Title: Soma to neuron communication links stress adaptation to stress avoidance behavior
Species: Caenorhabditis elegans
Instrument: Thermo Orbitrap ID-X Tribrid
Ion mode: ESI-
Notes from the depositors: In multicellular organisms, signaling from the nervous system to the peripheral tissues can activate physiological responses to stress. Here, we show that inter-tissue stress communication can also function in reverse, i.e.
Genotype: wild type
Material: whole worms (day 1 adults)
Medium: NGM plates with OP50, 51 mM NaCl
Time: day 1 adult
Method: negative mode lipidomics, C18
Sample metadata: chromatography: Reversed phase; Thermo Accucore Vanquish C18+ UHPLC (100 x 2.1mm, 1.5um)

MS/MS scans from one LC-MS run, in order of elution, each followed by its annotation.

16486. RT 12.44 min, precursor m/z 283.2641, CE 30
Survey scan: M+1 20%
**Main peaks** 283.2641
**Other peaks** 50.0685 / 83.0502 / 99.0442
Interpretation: Composition C18H35O2-; not identified further. Possibly formed in the source. (p = 0.90).
Peak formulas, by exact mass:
  m/z 283.2641 C18H35O2- precursor
  m/z 99.0442 C5H7O2-
  m/z 83.0502 C5H7O-

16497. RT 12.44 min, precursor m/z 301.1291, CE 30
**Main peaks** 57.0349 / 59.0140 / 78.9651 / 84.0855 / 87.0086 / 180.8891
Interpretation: Composition C14H21O7-; not identified further. (p = 0.98).
Peak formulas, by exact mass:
  m/z 87.0086 C3H3O3-
  m/z 59.0140 C2H3O2-
  m/z 57.0349 C3H5O-

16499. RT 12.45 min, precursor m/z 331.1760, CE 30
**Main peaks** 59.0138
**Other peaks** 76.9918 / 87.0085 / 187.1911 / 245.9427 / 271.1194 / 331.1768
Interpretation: Composition C16H27O7-; not identified further. (p = 0.98).
Peak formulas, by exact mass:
  m/z 331.1768 C16H27O7- precursor
  m/z 271.1194 C13H19O6- (C3H8O lost)
  m/z 87.0085 C3H3O3-
  m/z 59.0138 C2H3O2-

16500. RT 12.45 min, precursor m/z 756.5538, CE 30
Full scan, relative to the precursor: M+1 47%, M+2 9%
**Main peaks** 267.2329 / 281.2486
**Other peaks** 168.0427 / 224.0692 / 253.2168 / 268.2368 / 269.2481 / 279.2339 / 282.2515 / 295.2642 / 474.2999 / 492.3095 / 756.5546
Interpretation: Composition C42H79NO8P-; not identified further. Likely class: Glycerophospholipids. (p = 1.00).
Peak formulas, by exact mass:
  m/z 756.5546 C42H79NO8P- precursor
  m/z 281.2486 C18H33O2-
  m/z 267.2329 C17H31O2-

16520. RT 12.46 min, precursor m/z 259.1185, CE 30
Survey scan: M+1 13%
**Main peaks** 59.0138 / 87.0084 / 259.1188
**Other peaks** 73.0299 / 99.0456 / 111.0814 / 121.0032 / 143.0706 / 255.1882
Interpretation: Composition C12H19O6-; not identified further. (p = 1.00).
Peak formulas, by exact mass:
  m/z 259.1188 C12H19O6- precursor
  m/z 143.0706 C7H11O3-
  m/z 111.0814 C7H11O-
  m/z 99.0456 C5H7O2-
  m/z 87.0084 C3H3O3-
  m/z 73.0299 C3H5O2-
  m/z 59.0138 C2H3O2-

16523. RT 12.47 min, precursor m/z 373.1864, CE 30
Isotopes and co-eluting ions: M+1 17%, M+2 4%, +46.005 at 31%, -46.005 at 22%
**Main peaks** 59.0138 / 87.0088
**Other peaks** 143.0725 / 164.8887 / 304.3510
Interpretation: Composition C18H29O8-; not identified further. (p = 0.94).
Peak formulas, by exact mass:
  m/z 87.0088 C3H3O3-
  m/z 59.0138 C2H3O2-

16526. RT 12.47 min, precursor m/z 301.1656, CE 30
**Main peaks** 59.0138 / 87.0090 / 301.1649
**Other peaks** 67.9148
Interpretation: Composition C15H25O6-; not identified further. (p = 0.94).
Peak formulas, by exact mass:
  m/z 301.1649 C15H25O6- precursor
  m/z 87.0090 C3H3O3-
  m/z 59.0138 C2H3O2-

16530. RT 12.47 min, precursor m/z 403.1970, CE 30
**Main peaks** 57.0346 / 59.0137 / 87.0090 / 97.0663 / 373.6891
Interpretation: Composition C19H31O9-; not identified further. (p = 1.00).
Peak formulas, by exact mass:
  m/z 97.0663 C6H9O-
  m/z 87.0090 C3H3O3-
  m/z 59.0137 C2H3O2-
  m/z 57.0346 C3H5O-

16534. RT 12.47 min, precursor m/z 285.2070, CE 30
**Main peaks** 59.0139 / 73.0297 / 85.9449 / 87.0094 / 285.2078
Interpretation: Composition C16H29O4-; not identified further. (p = 0.99).
Peak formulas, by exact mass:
  m/z 285.2078 C16H29O4- precursor
  m/z 87.0094 C3H3O3-
  m/z 73.0297 C3H5O2-
  m/z 59.0139 C2H3O2-

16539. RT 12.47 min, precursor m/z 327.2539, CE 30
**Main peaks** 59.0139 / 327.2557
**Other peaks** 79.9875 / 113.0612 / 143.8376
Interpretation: Composition C19H35O4-; not identified further. (p = 0.98).
Peak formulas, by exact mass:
  m/z 327.2557 C19H35O4- precursor
  m/z 113.0612 C6H9O2-
  m/z 59.0139 C2H3O2-

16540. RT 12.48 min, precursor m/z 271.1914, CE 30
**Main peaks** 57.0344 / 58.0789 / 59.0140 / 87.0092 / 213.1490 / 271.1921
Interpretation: Composition C15H27O4-; not identified further. (p = 0.99).
Peak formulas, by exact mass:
  m/z 271.1921 C15H27O4- precursor
  m/z 213.1490 C12H21O3- (C3H6O lost)
  m/z 87.0092 C3H3O3-
  m/z 59.0140 C2H3O2-
  m/z 57.0344 C3H5O-

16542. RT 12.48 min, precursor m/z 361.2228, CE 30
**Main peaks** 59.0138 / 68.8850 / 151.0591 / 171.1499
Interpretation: Composition C18H33O7-; not identified further. (p = 0.90).
Peak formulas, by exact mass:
  m/z 59.0138 C2H3O2-

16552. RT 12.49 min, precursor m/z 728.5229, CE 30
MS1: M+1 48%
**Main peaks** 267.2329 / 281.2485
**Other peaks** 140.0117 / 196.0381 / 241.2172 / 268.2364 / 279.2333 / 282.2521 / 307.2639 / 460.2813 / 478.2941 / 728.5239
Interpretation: Fragments are those of a phosphatidylethanolamine. Mass fits PE 17:1_18:1, C40H76NO8P, as [M-H]-.
Peak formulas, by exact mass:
  m/z 728.5239 C40H75NO8P- precursor
  m/z 281.2485 C18H33O2-
  m/z 267.2329 C17H31O2-

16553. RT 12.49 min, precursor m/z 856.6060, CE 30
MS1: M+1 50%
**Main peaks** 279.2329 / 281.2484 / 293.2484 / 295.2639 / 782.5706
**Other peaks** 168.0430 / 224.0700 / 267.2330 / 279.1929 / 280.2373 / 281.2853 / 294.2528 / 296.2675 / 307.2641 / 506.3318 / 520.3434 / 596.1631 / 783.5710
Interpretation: phosphatidylcholine; PC 37:3; C45H84NO8P; [M+CH3COO]-.
Peak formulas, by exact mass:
  m/z 782.5706 C44H81NO8P- (C3H6O2 lost)
  m/z 307.2641 C20H35O2-
  m/z 295.2639 C19H35O2-
  m/z 293.2484 C19H33O2-
  m/z 281.2484 C18H33O2-
  m/z 279.2329 C18H31O2-
  m/z 267.2330 C17H31O2-
  m/z 224.0700 C7H15NO5P-
  m/z 168.0430 C4H11NO4P-

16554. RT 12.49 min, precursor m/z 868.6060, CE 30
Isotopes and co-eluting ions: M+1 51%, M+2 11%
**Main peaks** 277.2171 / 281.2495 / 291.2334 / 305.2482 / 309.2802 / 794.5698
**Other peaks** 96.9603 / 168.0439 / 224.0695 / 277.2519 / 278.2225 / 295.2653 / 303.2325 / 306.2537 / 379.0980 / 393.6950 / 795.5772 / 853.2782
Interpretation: PC 38:4, C46H84NO8P, [M+CH3COO]-; phosphatidylcholine by its class-specific fragments. Only the total of carbons and double bonds is known.
Peak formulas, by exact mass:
  m/z 794.5698 C45H81NO8P- (C3H6O2 lost)
  m/z 309.2802 C20H37O2-
  m/z 305.2482 C20H33O2-
  m/z 303.2325 C20H31O2-
  m/z 291.2334 C19H31O2-
  m/z 281.2495 C18H33O2-
  m/z 277.2171 C18H29O2-
  m/z 224.0695 C7H15NO5P-
  m/z 168.0439 C4H11NO4P-

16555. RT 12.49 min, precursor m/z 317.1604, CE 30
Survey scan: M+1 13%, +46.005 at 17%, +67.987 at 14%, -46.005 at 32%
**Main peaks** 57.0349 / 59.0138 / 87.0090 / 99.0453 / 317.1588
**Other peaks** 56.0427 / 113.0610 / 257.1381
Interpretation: Composition C15H25O7-; not identified further. (p = 0.92).
Peak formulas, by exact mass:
  m/z 317.1588 C15H25O7- precursor
  m/z 113.0610 C6H9O2-
  m/z 99.0453 C5H7O2-
  m/z 87.0090 C3H3O3-
  m/z 59.0138 C2H3O2-
  m/z 57.0349 C3H5O-

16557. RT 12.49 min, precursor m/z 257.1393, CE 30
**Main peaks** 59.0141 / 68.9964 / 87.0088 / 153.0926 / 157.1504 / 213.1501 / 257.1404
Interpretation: Composition C13H21O5-; not identified further. (p = 0.99).
Peak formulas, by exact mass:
  m/z 257.1404 C13H21O5- precursor
  m/z 213.1501 C12H21O3- (CO2 lost)
  m/z 153.0926 C9H13O2-
  m/z 87.0088 C3H3O3-
  m/z 59.0141 C2H3O2-

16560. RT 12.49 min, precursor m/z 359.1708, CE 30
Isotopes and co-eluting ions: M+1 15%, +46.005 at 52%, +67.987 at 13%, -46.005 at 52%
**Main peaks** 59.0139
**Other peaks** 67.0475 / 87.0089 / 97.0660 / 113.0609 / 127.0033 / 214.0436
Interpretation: Composition C17H27O8-; not identified further. (p = 0.97).
Peak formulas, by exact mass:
  m/z 127.0033 C5H3O4-
  m/z 113.0609 C6H9O2-
  m/z 97.0660 C6H9O-
  m/z 87.0089 C3H3O3-
  m/z 59.0139 C2H3O2-

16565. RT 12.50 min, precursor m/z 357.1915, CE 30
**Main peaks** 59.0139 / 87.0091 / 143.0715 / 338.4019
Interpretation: Composition C18H29O7-; not identified further. (p = 0.99).
Peak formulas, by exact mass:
  m/z 143.0715 C7H11O3-
  m/z 87.0091 C3H3O3-
  m/z 59.0139 C2H3O2-

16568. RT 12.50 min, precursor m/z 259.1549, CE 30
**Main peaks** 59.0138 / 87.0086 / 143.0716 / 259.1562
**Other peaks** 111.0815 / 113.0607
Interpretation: Composition C13H23O5-; not identified further. (p = 0.99).
Peak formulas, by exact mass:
  m/z 259.1562 C13H23O5- precursor
  m/z 143.0716 C7H11O3-
  m/z 113.0607 C6H9O2-
  m/z 111.0815 C7H11O-
  m/z 87.0086 C3H3O3-
  m/z 59.0138 C2H3O2-

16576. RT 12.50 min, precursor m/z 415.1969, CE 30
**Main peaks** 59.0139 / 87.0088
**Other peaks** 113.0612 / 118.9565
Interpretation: Composition C20H31O9-; not identified further. (p = 0.98).
Peak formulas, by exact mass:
  m/z 113.0612 C6H9O2-
  m/z 87.0088 C3H3O3-
  m/z 59.0139 C2H3O2-

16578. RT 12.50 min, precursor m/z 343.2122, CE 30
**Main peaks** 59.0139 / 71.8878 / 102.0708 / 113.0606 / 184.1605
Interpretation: Composition C18H31O6-; not identified further. (p = 0.93).
Peak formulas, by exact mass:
  m/z 113.0606 C6H9O2-
  m/z 59.0139 C2H3O2-

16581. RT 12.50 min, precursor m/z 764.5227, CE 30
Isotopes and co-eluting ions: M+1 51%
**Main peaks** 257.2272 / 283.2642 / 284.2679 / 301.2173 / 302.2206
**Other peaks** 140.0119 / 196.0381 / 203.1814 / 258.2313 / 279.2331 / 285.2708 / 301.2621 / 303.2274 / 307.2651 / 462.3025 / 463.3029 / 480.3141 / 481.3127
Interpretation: Level 3: PE 18:0_20:5 | C43H76NO8P | [M-H]-.
Peak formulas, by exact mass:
  m/z 307.2651 C20H35O2-
  m/z 301.2173 C20H29O2-
  m/z 283.2642 C18H35O2-
  m/z 279.2331 C18H31O2-
  m/z 257.2272 C19H29-
  m/z 203.1814 C15H23-
  m/z 196.0381 C5H11NO5P-
  m/z 140.0119 C2H7NO4P-

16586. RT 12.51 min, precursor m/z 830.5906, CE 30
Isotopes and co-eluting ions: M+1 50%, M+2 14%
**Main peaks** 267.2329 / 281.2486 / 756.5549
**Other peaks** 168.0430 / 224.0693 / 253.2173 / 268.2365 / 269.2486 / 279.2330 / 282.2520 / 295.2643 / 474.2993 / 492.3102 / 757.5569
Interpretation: Lipid: PC 17:1_18:1 (C43H82NO8P, [M+CH3COO]-).
Peak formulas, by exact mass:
  m/z 756.5549 C42H79NO8P- (C3H6O2 lost)
  m/z 492.3102 C24H47NO7P-
  m/z 295.2643 C19H35O2-
  m/z 281.2486 C18H33O2-
  m/z 279.2330 C18H31O2-
  m/z 269.2486 C17H33O2-
  m/z 267.2329 C17H31O2-
  m/z 253.2173 C16H29O2-

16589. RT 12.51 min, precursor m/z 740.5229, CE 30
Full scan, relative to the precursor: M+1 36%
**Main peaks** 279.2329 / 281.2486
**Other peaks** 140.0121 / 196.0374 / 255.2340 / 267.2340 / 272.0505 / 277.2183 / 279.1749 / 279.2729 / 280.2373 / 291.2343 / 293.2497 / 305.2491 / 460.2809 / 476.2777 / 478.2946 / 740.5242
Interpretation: Level 3: PE 18:1_18:2 | C41H76NO8P | [M-H]-. Chain lengths come from the fragments; sn-positions and double-bond positions are open.
Peak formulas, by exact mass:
  m/z 740.5242 C41H75NO8P- precursor
  m/z 305.2491 C20H33O2-
  m/z 281.2486 C18H33O2-
  m/z 279.2329 C18H31O2-
  m/z 140.0121 C2H7NO4P-

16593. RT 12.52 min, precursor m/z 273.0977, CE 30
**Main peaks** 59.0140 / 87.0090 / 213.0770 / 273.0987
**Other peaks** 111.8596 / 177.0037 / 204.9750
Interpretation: Composition C12H17O7-; not identified further. (p = 0.99).
Peak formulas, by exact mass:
  m/z 273.0987 C12H17O7- precursor
  m/z 213.0770 C10H13O5- (C2H4O2 lost)
  m/z 177.0037 C5H5O7- (C7H12 lost)
  m/z 87.0090 C3H3O3-
  m/z 59.0140 C2H3O2-

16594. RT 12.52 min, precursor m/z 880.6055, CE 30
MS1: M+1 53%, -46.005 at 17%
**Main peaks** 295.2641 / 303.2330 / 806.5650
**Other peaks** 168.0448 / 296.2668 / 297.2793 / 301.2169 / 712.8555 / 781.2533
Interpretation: Composition C49H87NO10P-; not identified further. Likely class: Glycerophospholipids. (p = 1.00).
Peak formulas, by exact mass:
  m/z 303.2330 C20H31O2-
  m/z 297.2793 C19H37O2-
  m/z 295.2641 C19H35O2-

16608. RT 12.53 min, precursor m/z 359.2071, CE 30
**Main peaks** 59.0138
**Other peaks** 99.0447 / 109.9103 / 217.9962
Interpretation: Composition C18H31O7-; not identified further. (p = 0.95).
Peak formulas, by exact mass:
  m/z 99.0447 C5H7O2-
  m/z 59.0138 C2H3O2-

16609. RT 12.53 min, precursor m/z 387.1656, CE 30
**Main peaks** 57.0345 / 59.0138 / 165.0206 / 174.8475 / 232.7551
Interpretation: Composition C18H27O9-; not identified further. (p = 0.94).
Peak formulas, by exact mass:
  m/z 59.0138 C2H3O2-
  m/z 57.0345 C3H5O-
